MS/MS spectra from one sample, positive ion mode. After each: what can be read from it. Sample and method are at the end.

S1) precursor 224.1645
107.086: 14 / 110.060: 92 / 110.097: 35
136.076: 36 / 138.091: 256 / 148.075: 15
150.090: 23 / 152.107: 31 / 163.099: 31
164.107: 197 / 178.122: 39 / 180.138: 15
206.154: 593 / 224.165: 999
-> Composition C13H22NO2+; not identified further. Estimated probability 1.00. RT = 8.2 min

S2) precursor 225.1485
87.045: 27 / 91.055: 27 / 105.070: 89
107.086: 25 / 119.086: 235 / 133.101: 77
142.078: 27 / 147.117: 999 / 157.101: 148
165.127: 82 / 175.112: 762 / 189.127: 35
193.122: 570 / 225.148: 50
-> Composition C13H21O3+; not identified further. Estimated probability 1.00. RT = 8.1 min

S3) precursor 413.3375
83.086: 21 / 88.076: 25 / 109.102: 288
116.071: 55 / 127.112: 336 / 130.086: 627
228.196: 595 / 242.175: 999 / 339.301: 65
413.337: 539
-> Ion C23H45N2O4+; neutral C23H44N2O4, RDBE 3; structure open. RT = 8.6 min

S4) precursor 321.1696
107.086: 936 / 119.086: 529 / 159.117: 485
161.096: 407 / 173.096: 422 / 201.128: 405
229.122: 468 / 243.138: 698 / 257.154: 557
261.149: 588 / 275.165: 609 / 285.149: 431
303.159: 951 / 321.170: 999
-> C18H25O5+; most likely C18H24O5 as [M+H]+. No structure assigned. Estimated probability 0.88. RT = 8.5 min

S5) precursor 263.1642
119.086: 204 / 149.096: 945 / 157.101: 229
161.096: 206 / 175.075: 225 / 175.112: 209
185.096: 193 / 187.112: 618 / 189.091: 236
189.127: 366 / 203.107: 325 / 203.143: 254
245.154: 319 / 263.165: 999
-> C16H23O3+; most likely C16H22O3 as [M+H]+. No structure assigned. Estimated probability 0.72. RT = 8.7 min

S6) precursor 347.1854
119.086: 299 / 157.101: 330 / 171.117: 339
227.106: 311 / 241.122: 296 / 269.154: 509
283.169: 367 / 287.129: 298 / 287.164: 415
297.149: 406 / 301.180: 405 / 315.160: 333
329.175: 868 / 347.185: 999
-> Composition C20H27O5+; not identified further. Estimated probability 1.00. RT = 8.5 min

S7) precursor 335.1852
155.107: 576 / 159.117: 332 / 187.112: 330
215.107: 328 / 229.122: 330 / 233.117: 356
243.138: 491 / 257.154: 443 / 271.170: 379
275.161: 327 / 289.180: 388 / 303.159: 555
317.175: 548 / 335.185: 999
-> Composition C19H27O5+; not identified further. Estimated probability 1.00. RT = 8.6 min

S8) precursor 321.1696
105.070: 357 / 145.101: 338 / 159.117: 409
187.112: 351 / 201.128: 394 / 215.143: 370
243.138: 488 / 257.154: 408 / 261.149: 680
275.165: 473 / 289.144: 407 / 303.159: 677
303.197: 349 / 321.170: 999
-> C18H25O5+; most likely C18H24O5 as [M+H]+. No structure assigned. Estimated probability 0.86. RT = 8.3 min

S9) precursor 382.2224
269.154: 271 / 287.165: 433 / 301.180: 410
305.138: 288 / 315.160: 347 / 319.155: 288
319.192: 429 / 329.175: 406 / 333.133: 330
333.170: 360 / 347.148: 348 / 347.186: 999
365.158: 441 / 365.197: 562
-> C20H32NO6+; most likely C20H28O6 as [M+NH4]+. No structure assigned. Estimated probability 0.97. RT = 8.4 min

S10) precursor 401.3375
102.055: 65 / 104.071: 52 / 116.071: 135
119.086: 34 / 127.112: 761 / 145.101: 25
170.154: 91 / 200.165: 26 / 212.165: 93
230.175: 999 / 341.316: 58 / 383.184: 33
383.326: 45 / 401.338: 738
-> Tentative composition C22H45N2O4+. Estimated probability 0.63. RT = 8.3 min

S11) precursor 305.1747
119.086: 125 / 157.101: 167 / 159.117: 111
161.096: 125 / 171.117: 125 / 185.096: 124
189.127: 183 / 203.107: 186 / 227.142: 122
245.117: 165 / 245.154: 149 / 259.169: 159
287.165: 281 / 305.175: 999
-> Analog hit: parthenolide | C=C1C(=O)OC2C1CCC(C)=CCCC1(C)OC21 | [M+H]+ | delta +56.0262 | +C3H4O. Ion C18H25O4+, neutral C18H24O4. The formula is firmer than the structure. RT = 8.3 min

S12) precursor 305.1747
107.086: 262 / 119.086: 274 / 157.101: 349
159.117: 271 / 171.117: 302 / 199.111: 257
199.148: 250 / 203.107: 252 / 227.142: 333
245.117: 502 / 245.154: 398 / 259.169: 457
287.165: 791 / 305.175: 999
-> Composition C18H25O4+; not identified further. Estimated probability 1.00. RT = 8.5 min

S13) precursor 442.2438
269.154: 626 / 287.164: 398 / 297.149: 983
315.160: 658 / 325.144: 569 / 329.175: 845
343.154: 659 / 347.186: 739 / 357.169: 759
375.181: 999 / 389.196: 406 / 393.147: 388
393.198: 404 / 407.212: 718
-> C22H36NO8+; most likely C22H32O8 as [M+NH4]+. No structure assigned. Estimated probability 0.97. RT = 8.5 min

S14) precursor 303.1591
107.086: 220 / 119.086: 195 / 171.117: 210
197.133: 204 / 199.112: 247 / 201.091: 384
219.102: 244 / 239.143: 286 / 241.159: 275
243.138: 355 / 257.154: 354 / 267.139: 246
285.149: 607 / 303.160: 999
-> Composition C18H23O4+; not identified further. Estimated probability 1.00. RT = 8.7 min

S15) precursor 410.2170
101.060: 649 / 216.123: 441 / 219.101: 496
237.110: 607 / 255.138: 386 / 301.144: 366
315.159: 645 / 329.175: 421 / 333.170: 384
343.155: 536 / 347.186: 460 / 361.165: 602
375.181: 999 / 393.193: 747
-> Composition C21H32NO7+; not identified further. Estimated probability 1.00. RT = 8.2 min

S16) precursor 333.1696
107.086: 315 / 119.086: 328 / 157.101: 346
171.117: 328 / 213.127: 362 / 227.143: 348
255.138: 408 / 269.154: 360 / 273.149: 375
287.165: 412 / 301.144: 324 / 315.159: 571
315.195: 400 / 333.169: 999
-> Composition C19H25O5+; not identified further. Estimated probability 1.00. RT = 8.3 min

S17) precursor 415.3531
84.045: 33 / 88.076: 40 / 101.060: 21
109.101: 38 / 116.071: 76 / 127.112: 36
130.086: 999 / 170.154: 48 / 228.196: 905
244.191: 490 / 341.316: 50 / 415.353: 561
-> Tentative composition C23H47N2O4+. Estimated probability 0.55. RT = 8.3 min

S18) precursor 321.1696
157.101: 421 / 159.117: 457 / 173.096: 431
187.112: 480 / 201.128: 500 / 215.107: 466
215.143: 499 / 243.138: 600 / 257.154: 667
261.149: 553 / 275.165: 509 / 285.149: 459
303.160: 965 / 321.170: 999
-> C18H25O5+; most likely C18H24O5 as [M+H]+. No structure assigned. Estimated probability 0.87. RT = 8.2 min

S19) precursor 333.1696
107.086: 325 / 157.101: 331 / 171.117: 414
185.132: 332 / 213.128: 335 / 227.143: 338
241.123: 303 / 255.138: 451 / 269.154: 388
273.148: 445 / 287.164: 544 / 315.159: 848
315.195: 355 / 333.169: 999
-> Composition C19H25O5+; not identified further. Estimated probability 1.00. RT = 8.1 min

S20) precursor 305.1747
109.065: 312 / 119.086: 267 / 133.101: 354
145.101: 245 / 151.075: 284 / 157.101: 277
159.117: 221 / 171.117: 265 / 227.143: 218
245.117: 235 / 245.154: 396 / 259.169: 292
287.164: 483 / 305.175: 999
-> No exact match. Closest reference: parthenolide, C=C1C(=O)OC2C1CCC(C)=CCCC1(C)OC21 ([M+H]+ 249.1485), shifted by +56.0262 (+C3H4O). Ion C18H25O4+, neutral C18H24O4. The link is tentative. RT = 8.4 min

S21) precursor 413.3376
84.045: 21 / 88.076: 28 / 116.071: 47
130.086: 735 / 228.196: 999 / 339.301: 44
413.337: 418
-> Tentative composition C23H45N2O4+. Estimated probability 0.55. RT = 8.3 min

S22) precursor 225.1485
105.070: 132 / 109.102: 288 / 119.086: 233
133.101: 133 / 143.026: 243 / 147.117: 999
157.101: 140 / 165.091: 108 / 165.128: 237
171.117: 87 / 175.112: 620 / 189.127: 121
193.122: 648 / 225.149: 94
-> Composition C13H21O3+; not identified further. Estimated probability 1.00. RT = 8.2 min

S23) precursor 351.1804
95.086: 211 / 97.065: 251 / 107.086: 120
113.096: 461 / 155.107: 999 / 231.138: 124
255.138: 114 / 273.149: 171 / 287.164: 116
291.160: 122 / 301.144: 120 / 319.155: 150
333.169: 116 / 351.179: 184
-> Composition C19H27O6+; not identified further. Estimated probability 0.99. RT = 8.5 min

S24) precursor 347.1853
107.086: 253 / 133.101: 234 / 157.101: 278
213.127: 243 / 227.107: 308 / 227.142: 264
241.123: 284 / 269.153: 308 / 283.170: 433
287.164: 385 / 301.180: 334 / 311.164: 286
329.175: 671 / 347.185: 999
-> Composition C20H27O5+; not identified further. Estimated probability 0.99. RT = 8.4 min

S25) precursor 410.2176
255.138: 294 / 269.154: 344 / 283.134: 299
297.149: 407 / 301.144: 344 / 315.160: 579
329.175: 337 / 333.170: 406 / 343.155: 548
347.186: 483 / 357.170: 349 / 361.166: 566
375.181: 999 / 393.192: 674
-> C21H32NO7+; most likely C21H28O7 as [M+NH4]+. No structure assigned. Estimated probability 0.92. RT = 8.4 min

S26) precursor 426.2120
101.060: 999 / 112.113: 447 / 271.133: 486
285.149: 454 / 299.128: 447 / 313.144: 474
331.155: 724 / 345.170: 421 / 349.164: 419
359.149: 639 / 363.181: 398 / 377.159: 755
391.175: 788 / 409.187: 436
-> Composition C21H32NO8+; not identified further. Estimated probability 1.00. RT = 8.1 min

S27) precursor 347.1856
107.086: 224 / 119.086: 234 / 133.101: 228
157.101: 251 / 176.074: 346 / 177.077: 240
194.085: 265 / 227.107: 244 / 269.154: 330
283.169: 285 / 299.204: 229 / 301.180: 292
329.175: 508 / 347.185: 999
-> Composition C20H27O5+; not identified further. Estimated probability 0.99. RT = 8.1 min

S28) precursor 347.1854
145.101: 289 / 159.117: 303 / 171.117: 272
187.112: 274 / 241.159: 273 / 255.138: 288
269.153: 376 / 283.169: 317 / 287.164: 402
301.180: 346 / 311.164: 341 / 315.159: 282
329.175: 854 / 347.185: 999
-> Composition C20H27O5+; not identified further. Estimated probability 1.00. RT = 8.6 min

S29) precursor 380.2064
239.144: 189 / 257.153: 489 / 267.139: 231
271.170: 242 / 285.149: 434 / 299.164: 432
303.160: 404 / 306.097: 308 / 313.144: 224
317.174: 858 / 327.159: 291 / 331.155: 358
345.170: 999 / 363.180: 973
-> C20H30NO6+; most likely C20H26O6 as [M+NH4]+. No structure assigned. Estimated probability 0.98. RT = 8.2 min

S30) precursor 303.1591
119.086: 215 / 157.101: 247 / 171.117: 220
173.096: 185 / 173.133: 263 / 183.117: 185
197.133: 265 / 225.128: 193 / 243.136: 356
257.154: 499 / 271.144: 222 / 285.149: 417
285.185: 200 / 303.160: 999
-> Composition C18H23O4+; not identified further. Estimated probability 1.00. RT = 8.1 min

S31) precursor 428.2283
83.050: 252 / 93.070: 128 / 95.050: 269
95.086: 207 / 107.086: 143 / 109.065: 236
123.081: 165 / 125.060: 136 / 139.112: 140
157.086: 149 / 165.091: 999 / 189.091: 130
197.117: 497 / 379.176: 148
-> C21H34NO8+; most likely C21H30O8 as [M+NH4]+. No structure assigned. Estimated probability 0.97. RT = 8.5 min

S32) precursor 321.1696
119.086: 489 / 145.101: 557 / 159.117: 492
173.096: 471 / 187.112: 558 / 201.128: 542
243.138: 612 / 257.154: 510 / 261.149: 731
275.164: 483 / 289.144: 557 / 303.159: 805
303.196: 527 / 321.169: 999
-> C18H25O5+; most likely C18H24O5 as [M+H]+. No structure assigned. Estimated probability 0.87. RT = 8.7 min

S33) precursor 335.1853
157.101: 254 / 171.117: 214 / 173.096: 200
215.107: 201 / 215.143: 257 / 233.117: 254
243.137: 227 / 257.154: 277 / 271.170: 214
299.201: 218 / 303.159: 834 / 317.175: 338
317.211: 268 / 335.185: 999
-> Composition C19H27O5+; not identified further. Estimated probability 1.00. RT = 8.7 min

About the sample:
Source given for the study: environmental samples
Mass spectrometer: Q Exactive
Preparation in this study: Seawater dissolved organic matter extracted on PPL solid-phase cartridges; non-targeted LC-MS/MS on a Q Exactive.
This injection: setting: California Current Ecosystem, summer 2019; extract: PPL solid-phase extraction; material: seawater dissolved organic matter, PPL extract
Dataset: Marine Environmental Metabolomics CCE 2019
